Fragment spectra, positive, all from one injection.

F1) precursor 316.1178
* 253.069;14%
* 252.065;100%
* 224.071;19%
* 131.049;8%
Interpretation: Ion C17H18NO5+, likely [M+H]+ of C17H17NO5; structure open. Eluted at 265 s.

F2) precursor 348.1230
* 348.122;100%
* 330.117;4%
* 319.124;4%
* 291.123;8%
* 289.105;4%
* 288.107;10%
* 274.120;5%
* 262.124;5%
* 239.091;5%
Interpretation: Unknown. Eluted at 239 s.

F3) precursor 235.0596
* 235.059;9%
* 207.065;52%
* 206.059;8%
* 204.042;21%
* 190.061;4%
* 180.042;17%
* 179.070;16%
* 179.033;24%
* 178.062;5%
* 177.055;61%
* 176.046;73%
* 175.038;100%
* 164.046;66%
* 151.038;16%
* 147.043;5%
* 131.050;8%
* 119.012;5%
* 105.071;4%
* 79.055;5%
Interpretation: Ion formula C12H11O5+; adduct and structure open. Eluted at 257 s.
Ranked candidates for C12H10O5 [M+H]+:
COCc1cc(=O)oc2cc3c(cc12)OCO3 (in silico), p=0.11
other, p=0.89

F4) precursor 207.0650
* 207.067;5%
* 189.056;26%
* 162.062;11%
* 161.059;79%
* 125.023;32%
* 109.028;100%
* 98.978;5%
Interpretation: Ion C11H11O4+, likely [M+H]+ of C11H10O4; structure open. Eluted at 237 s.

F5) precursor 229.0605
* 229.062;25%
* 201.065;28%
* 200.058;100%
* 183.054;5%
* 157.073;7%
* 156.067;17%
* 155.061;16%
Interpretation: Ion C12H9N2O3+, likely [M+H]+ of C12H8N2O3; structure open. Eluted at 281 s.

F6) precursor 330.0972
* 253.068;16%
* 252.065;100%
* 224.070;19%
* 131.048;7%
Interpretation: Ion formula C17H16NO6+; adduct and structure open. Eluted at 271 s.

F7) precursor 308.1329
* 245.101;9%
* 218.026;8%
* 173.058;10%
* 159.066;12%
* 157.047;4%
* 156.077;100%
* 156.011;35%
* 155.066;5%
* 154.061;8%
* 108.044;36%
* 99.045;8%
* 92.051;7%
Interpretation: No annotation. Eluted at 260 s.

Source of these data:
Source given for the study: food metagenome
MS platform: maXis
Food category: food_source_plant
Method: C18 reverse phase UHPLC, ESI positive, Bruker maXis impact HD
Material: Balsamic_vinegar
Extract: ethanol-water (9:1)
Setting: liquid
Project: GFOP - Food - Beverage - Data set 1
